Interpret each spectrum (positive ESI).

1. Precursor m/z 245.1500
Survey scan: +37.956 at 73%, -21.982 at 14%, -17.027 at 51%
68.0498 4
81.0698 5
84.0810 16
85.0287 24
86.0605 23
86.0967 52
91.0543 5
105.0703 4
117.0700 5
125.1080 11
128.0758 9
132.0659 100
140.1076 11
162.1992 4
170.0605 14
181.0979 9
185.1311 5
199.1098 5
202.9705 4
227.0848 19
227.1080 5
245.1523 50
Ion C11H21N2O4+, likely [M+H]+ of C11H20N2O4; structure open. Likely class: Carboxylic acids and derivatives. RT = 215 s Collision energy 40.
Annotated peaks: 245.1523 C11H21N2O4+ (precursor); 181.0979 C9H13N2O2+ (C2H8O2 lost); 140.1076 C8H14NO+; 132.0659 C5H10NO3+; 125.1080 C7H13N2+; 117.0700 C9H9+; 105.0703 C8H9+; 91.0543 C7H7+; 86.0967 C5H12N+; 86.0605 C4H8NO+; 85.0287 C4H5O2+; 84.0810 C5H10N+; 81.0698 C6H9+; 68.0498 C4H6N+
Chance of each structure for C11H20N2O4 [M+H]+: CC(C)CC(N)C(=O)N1CC(O)CC1C(=O)O 13%; isoleucyl-hydroxyproline, CCC(C)C(N)C(=O)N1CC(O)CC1C(=O)O 7%; something else 80%

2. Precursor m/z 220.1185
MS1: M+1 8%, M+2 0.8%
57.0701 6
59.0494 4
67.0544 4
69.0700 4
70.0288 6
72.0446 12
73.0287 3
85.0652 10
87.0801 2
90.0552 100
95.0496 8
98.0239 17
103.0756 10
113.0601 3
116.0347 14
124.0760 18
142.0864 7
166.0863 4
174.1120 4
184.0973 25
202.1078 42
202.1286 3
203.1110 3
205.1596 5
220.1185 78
[M+H]+, C9H17NO5, CC(C)(CO)C(O)C(=O)NCCC(=O)O, pantothenic acid [level 2]. Belongs to Organic oxygen compounds > Organooxygen compounds. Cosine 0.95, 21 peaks. RT = 218 s Collision energy 40.
Annotated peaks: 220.1185 C9H18NO5+ (precursor); 202.1078 C9H16NO4+ (H2O lost); 184.0973 C9H14NO3+ (2 H2O lost); 174.1120 C8H16NO3+ (CH2O2 lost); 166.0863 C9H12NO2+ (3 H2O lost); 142.0864 C7H12NO2+ (C2H6O3 lost); 124.0760 C7H10NO+ (C2H8O4 lost); 116.0347 C4H6NO3+ (*C(=O)NCCC(=O)O); 113.0601 C6H9O2+; 103.0756 C5H11O2+ (*C(O)C(C)(C)CO); 98.0239 C4H4NO2+; 95.0496 C6H7O+; 90.0552 C3H8NO2+; 87.0801 C5H11O+; 85.0652 C5H9O+; 73.0287 C3H5O2+; 72.0446 C3H6NO+; 70.0288 C3H4NO+; 69.0700 C5H9+; 67.0544 C5H7+; 59.0494 C3H7O+; 57.0701 C4H9+

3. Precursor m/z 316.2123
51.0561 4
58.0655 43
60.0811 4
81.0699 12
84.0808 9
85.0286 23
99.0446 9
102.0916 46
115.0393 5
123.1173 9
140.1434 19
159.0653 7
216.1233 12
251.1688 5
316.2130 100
Level 3: CAR 9:1;O | C16H29NO5 | [M+H]+. Only the carbons, unsaturation and extra oxygens of the chain are known. RT = 216 s Collision energy 40.
Annotated peaks: 316.2130 C16H30NO5+ (precursor); 216.1233 C10H18NO4+; 159.0653 C7H11O4+; 140.1434 C9H18N+; 123.1173 C9H15+; 115.0393 C5H7O3+; 102.0916 C5H12NO+; 99.0446 C5H7O2+; 85.0286 C4H5O2+; 84.0808 C5H10N+; 81.0699 C6H9+; 60.0811 C3H10N+; 58.0655 C3H8N+

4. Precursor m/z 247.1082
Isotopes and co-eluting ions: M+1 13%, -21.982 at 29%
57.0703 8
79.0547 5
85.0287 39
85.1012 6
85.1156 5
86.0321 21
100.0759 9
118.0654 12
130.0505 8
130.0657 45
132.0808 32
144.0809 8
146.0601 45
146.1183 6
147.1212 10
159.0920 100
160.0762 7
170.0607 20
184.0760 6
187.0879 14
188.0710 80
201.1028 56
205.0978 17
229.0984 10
[M+H]+, C13H14N2O3, CC(=O)NC(Cc1c[nH]c2ccccc12)C(=O)O, N-Acetyltryptophan [level 2]. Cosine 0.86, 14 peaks. RT = 216 s Collision energy 40.
Annotated peaks: 229.0984 C13H13N2O2+ (H2O lost); 205.0978 C11H13N2O2+ (C2H2O lost); 201.1028 C12H13N2O+ (CH2O2 lost); 188.0710 C11H10NO2+ (*C(Cc1c[nH]c2ccccc12)C(=O)O); 187.0879 C11H11N2O+ (C2H4O2 lost); 184.0760 C12H10NO+ (CH5NO2 lost); 170.0607 C11H8NO+ (C2H7NO2 lost); 160.0762 C10H10NO+ (C3H5NO2 lost); 159.0920 C10H11N2+ tryptophan immonium; 146.0601 C9H8NO+; 144.0809 C10H10N+; 132.0808 C9H10N+ (*Cc1c[nH]c2ccccc12); 130.0657 C9H8N+ indolylmethyl (quinolinium); 118.0654 C8H8N+ (*c1c[nH]c2ccccc12)

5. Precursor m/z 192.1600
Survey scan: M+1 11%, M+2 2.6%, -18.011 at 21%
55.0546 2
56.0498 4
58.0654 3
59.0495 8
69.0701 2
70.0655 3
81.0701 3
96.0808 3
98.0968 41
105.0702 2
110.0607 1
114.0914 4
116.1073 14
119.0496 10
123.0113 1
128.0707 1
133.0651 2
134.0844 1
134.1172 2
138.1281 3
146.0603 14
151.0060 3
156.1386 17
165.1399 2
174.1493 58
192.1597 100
Formula C9H21NO3, ion [M+H]+. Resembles Triisopropanolamine (CC(O)CN(CC(C)O)CC(C)O) but not peak for peak; possibly an isomer. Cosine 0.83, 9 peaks. RT = 214 s Collision energy 40.
Annotated peaks: 192.1597 C9H22NO3+ (precursor); 174.1493 C9H20NO2+ (H2O lost); 156.1386 C9H18NO+ (2 H2O lost); 138.1281 C9H16N+ (3 H2O lost); 116.1073 C6H14NO+ (C3H8O2 lost); 114.0914 C6H12NO+ (C3H10O2 lost); 98.0968 C6H12N+ (C3H10O3 lost); 96.0808 C6H10N+ (C3H12O3 lost); 81.0701 C6H9+; 59.0495 C3H7O+

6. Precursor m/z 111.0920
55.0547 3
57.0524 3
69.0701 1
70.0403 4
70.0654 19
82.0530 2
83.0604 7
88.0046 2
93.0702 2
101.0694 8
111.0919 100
The ion is C6H11N2+. RT = 219 s Collision energy 40.
Annotated peaks: 111.0919 C6H11N2+ (precursor); 83.0604 C4H7N2+ (C2H4 lost); 70.0654 C4H8N+ (C2H3N lost); 69.0701 C5H9+ (CH2N2 lost); 55.0547 C4H7+ (C2H4N2 lost)

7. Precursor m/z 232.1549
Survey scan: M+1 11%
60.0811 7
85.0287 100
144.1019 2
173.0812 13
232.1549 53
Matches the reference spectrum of CAR 4:0: C11H22NO4, ion [M]+. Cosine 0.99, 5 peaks. RT = 218 s Collision energy 40.
Annotated peaks: 232.1549 C11H22NO4+ (precursor); 173.0812 C8H13O4+ (C3H9N lost); 144.1019 C7H14NO2+ (C4H8O2 lost); 85.0287 C4H5O2+; 60.0811 C3H10N+

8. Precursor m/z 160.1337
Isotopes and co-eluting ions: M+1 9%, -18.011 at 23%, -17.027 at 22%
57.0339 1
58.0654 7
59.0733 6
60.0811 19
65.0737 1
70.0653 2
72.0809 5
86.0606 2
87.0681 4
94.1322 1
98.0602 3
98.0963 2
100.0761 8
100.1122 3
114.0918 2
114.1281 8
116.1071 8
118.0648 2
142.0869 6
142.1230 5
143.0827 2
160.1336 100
The ion is C8H18NO2+. Likely class: Carboxylic acids and derivatives. RT = 215 s Collision energy 40.
Annotated peaks: 160.1336 C8H18NO2+ (precursor); 142.1230 C8H16NO+ (H2O lost); 116.1071 C6H14NO+ (C2H4O lost); 114.1281 C7H16N+ (CH2O2 lost); 114.0918 C6H12NO+ (C2H6O lost); 100.1122 C6H14N+ (C2H4O2 lost); 100.0761 C5H10NO+ (C3H8O lost); 98.0963 C6H12N+ (C2H6O2 lost); 98.0602 C5H8NO+ (C3H10O lost); 86.0606 C4H8NO+ (C4H10O lost); 72.0809 C4H10N+ (C4H8O2 lost); 70.0653 C4H8N+ (C4H10O2 lost); 60.0811 C3H10N+; 58.0654 C3H8N+; 57.0339 C3H5O+

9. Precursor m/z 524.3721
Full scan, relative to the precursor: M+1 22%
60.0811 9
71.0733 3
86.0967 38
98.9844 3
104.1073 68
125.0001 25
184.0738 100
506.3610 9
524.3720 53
Fragments are those of a lysophosphatidylcholine. Mass fits LPC 18:0, C26H54NO7P, as [M+H]+. RT = 219 s Collision energy 40.
Annotated peaks: 524.3720 C26H55NO7P+ (precursor); 506.3610 C26H53NO6P+ (H2O lost); 184.0738 C5H15NO4P+; 125.0001 C2H6O4P+; 104.1073 C5H14NO+; 86.0967 C5H12N+; 60.0811 C3H10N+

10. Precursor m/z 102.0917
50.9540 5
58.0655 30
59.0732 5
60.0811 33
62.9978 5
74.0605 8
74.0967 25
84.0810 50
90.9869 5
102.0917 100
The ion is C5H12NO+. RT = 214 s Collision energy 40.
Annotated peaks: 102.0917 C5H12NO+ (precursor); 84.0810 C5H10N+ (H2O lost); 74.0967 C4H12N+ (CO lost); 74.0605 C3H8NO+ (C2H4 lost); 60.0811 C3H10N+ (C2H2O lost); 58.0655 C3H8N+ (C2H4O lost)

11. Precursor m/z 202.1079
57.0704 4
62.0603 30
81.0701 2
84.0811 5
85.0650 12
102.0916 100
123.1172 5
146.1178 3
The ion is C9H16NO4+. RT = 220 s Collision energy 40.
Annotated peaks: 102.0916 C5H12NO+; 85.0650 C5H9O+; 84.0811 C5H10N+; 62.0603 C2H8NO+

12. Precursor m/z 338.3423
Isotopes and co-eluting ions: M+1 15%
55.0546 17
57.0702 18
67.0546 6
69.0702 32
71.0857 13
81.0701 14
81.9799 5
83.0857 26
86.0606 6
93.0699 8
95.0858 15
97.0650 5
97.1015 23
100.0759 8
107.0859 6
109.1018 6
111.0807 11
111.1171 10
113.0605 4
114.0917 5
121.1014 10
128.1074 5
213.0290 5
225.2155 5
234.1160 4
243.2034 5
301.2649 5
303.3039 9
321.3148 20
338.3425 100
[M+H]+ of C22H43NO. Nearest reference: FA 22:1 amide; the fit is partial. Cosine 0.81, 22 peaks. RT = 216 s Collision energy 40.
Annotated peaks: 338.3425 C22H44NO+ (precursor); 128.1074 C7H14NO+; 121.1014 C9H13+; 114.0917 C6H12NO+; 111.1171 C8H15+; 111.0807 C7H11O+; 109.1018 C8H13+; 107.0859 C8H11+; 100.0759 C5H10NO+; 97.1015 C7H13+; 97.0650 C6H9O+; 95.0858 C7H11+; 93.0699 C7H9+; 86.0606 C4H8NO+; 83.0857 C6H11+; 81.0701 C6H9+; 71.0857 C5H11+; 69.0702 C5H9+; 67.0546 C5H7+; 57.0702 C4H9+; 55.0546 C4H7+

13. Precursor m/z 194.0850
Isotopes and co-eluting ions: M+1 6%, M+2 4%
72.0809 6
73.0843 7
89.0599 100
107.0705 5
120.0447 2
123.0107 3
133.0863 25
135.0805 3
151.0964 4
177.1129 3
The ion is C7H16NO3S+. RT = 218 s Collision energy 40.
Annotated peaks: 133.0863 C6H13O3+ (CH3NS lost); 107.0705 C4H11O3+ (C3H5NS lost); 89.0599 C4H9O2+; 72.0809 C4H10N+

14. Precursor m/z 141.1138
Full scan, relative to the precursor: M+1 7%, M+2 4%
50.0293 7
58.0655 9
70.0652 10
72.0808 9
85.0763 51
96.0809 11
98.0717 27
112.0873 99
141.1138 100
Ion C6H13N4+, likely [M+H]+ of C6H12N4; structure open. Likely class: Diazinanes. RT = 219 s Collision energy 40.
Annotated peaks: 141.1138 C6H13N4+ (precursor); 112.0873 C5H10N3+ (CH3N lost); 98.0717 C4H8N3+ (C2H5N lost); 85.0763 C4H9N2+ (C2H4N2 lost); 72.0808 C4H10N+ (C2H3N3 lost); 70.0652 C4H8N+ (C2H5N3 lost); 58.0655 C3H8N+ (C3H5N3 lost)
Chance of each structure for C6H12N4 [M+H]+: Methenamine, C1N2CN3CN1CN(C2)C3 30%; 1,3,5,7-tetrazatricyclo[5.1.1.13,5]decane, C1N2CN1CN1CN(C1)C2 7%; 1,2,3,4,5,6,7,8-octahydropyrazino[2,3-b]pyrazine, C1CNC2=C(N1)NCCN2 6%; something else 57%

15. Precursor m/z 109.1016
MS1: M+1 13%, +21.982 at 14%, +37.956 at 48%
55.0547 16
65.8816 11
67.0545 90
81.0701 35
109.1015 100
The ion is C8H13+. RT = 215 s Collision energy 40.
Annotated peaks: 109.1015 C8H13+ (precursor); 81.0701 C6H9+ (C2H4 lost); 67.0545 C5H7+ (C3H6 lost); 55.0547 C4H7+ (C4H6 lost)

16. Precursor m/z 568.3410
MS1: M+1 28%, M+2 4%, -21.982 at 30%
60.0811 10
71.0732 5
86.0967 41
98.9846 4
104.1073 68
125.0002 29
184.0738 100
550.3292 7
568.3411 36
Fragments are those of a lysophosphatidylcholine. Mass fits LPC 22:6, C30H50NO7P, as [M+H]+. The chain is known only by its carbons and double bonds. RT = 214 s Collision energy 40.
Annotated peaks: 568.3411 C30H51NO7P+ (precursor); 550.3292 C30H49NO6P+ (H2O lost); 184.0738 C5H15NO4P+; 125.0002 C2H6O4P+; 104.1073 C5H14NO+; 86.0967 C5H12N+; 60.0811 C3H10N+

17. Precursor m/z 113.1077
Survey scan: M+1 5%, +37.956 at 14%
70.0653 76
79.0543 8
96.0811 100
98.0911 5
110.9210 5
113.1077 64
The ion is C6H13N2+. RT = 215 s Collision energy 40.
Annotated peaks: 113.1077 C6H13N2+ (precursor); 96.0811 C6H10N+ (NH3 lost); 70.0653 C4H8N+ (C2H5N lost)

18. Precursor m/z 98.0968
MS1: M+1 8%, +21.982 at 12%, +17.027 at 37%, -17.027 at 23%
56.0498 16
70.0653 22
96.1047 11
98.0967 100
The ion is C6H12N+. RT = 219 s Collision energy 40.
Annotated peaks: 98.0967 C6H12N+ (precursor); 70.0653 C4H8N+ (C2H4 lost); 56.0498 C3H6N+ (C3H6 lost)

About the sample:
Acquired on: Thermo Q Exactive HF-X Orbitrap
Method: positive ion data-dependent MS/MS
Run type: pooled QC
Sample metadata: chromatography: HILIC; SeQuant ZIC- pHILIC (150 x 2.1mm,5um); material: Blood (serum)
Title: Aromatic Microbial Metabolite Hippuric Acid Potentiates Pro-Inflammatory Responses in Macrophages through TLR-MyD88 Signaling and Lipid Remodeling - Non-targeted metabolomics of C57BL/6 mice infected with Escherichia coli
